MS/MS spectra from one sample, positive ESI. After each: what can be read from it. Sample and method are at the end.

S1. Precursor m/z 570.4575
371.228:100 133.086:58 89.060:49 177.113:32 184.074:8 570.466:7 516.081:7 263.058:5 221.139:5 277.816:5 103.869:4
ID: C29H64NO9+; most likely C29H60O9 as [M+NH4]+. No structure assigned. RT 20.6 min.
Annotated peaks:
- 570.466 C29H64NO9+ (precursor)
- 371.228 C16H35O9+
- 221.139 C10H21O5+
- 177.113 C8H17O4+
- 133.086 C6H13O3+
- 89.060 C4H9O2+
Ranked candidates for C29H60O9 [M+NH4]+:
- CCCCCCCCCCCC(C)OCCOCCOCCOCCOCCOCCOCCOCCO, p=0.23
- CCCCCCCCCCCCCOCCOCCOCCOCCOCCOCCOCCOCCO, p=0.06
- CCCCCCC(CCCCCC)OCCOCCOCCOCCOCCOCCOCCOCCO (in silico), p=0.03
- something else, p=0.68

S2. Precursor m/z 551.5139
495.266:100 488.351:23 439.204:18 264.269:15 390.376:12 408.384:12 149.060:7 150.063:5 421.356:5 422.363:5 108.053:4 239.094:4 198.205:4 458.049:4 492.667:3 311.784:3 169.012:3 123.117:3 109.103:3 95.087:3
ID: Unassigned. RT 20.7 min.

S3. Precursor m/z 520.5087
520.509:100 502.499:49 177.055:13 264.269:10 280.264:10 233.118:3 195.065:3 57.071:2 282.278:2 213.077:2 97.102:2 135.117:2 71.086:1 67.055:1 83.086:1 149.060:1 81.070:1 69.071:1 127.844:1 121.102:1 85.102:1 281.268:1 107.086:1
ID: Composition C34H66NO2+; not identified further. RT 20.7 min.
Annotated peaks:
- 520.509 C34H66NO2+ (precursor)
- 502.499 C34H64NO+ (loss of H2O)
- 280.264 C18H34NO+
- 264.269 C18H34N+
- 57.071 C4H9+

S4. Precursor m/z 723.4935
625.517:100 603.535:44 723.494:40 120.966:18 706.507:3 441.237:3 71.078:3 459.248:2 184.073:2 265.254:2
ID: C39H73NaO8P+; most likely C39H73O8P as [M+Na]+. No structure assigned. Class: Glycerophospholipids. RT 20.4 min.
Annotated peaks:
- 723.494 C39H73NaO8P+ (precursor)
- 625.517 C39H70NaO4+ (loss of H3PO4)
- 603.535 C37H72NaO4+

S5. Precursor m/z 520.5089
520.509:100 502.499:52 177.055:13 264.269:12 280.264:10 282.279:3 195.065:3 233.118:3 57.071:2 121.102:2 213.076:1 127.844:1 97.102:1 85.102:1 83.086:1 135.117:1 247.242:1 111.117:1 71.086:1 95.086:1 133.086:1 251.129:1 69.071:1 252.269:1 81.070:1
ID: Composition C34H66NO2+; not identified further. RT 20.5 min.
Annotated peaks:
- 520.509 C34H66NO2+ (precursor)
- 502.499 C34H64NO+ (loss of H2O)
- 282.279 C18H36NO+
- 280.264 C18H34NO+
- 264.269 C18H34N+

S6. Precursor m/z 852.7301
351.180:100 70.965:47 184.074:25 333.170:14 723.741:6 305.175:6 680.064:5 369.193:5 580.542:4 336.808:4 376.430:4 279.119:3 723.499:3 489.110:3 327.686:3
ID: Unassigned. RT 20.7 min.

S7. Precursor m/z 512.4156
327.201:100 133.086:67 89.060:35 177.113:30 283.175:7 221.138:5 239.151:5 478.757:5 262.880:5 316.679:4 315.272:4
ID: C26H58NO8+; most likely C26H54O8 as [M+NH4]+. No structure assigned. Class: Organooxygen compounds. RT 20.4 min.
Annotated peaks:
- 327.201 C14H31O8+
- 283.175 C12H27O7+
- 221.138 C10H21O5+
- 177.113 C8H17O4+
- 133.086 C6H13O3+
- 89.060 C4H9O2+
Ranked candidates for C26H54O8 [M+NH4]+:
- Dodecylheptaglycol, CCCCCCCCCCCCOCCOCCOCCOCCOCCOCCOCCO, p=0.18
- CCCCCCCCCCC(C)OCCOCCOCCOCCOCCOCCOCCO (in silico), p=0.07
- CCCCCCCC(CCCC)OCCOCCOCCOCCOCCOCCOCCO, p=0.06
- something else, p=0.69

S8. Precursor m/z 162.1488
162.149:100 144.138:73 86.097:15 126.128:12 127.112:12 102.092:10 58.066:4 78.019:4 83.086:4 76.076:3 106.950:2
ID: Composition C8H20NO2+; not identified further. RT 20.6 min.
Annotated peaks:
- 162.149 C8H20NO2+ (precursor)
- 144.138 C8H18NO+ (loss of H2O)
- 127.112 C8H15O+ (loss of H2O + NH3)
- 126.128 C8H16N+ (loss of 2 H2O)
- 102.092 C5H12NO+ (loss of C3H8O)
- 86.097 C5H12N+ (loss of C3H8O2)
- 83.086 C6H11+ (loss of C2H9NO2)
- 76.076 C3H10NO+ (loss of C5H10O)
- 58.066 C3H8N+

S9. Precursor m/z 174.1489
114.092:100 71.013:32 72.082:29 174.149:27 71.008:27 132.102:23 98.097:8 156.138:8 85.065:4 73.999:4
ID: C9H20NO2+; most likely C9H19NO2 as [M+H]+. No structure assigned. RT 20.6 min.
Annotated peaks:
- 174.149 C9H20NO2+ (precursor)
- 156.138 C9H18NO+ (loss of H2O)
- 132.102 C6H14NO2+ (loss of C3H6)
- 114.092 C6H12NO+ (loss of C3H8O)
- 98.097 C6H12N+ (loss of C3H8O2)
- 72.082 C4H10N+
- 71.013 C3H3O2+
Ranked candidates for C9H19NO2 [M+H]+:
- CC(=O)CC(C)NC(C)(C)CO (in silico), p=0.14
- something else, p=0.86

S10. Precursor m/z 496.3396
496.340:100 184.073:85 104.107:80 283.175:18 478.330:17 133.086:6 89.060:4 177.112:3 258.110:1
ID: Fragments are those of a lysophosphatidylcholine. Mass fits LPC 16:0, C24H50NO7P, as [M+H]+. RT 20.5 min.
Annotated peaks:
- 496.340 C24H51NO7P+ (precursor)
- 478.330 C24H49NO6P+ (loss of H2O)
- 104.107 C5H14NO+

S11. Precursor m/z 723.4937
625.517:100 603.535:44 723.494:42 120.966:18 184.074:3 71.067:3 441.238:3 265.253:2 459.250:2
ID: C39H73NaO8P+; most likely C39H73O8P as [M+Na]+. No structure assigned. Class: Glycerophospholipids. RT 20.6 min.
Annotated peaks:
- 723.494 C39H73NaO8P+ (precursor)
- 625.517 C39H70NaO4+ (loss of H3PO4)
- 603.535 C37H72NaO4+

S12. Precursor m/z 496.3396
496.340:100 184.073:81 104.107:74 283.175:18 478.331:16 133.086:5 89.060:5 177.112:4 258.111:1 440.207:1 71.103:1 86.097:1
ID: Fragments are those of a lysophosphatidylcholine. Mass fits LPC 16:0, C24H50NO7P, as [M+H]+. Branching and the place of the chain on the backbone are not determined. RT 20.7 min.
Annotated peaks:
- 496.340 C24H51NO7P+ (precursor)
- 478.331 C24H49NO6P+ (loss of H2O)
- 104.107 C5H14NO+

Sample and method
Instrument: Q Exactive
Study design: LC-MS/MS data from mouse whole brain lipid extracts and lipid standard mixes were acquired to support FDR-controlled metabolite annotation for imaging mass spectrometry. The runs differ mainly in collision energy and sample type (brain extract vs standard mix).
Run details: material: lipid standard mix; run type: standard
Data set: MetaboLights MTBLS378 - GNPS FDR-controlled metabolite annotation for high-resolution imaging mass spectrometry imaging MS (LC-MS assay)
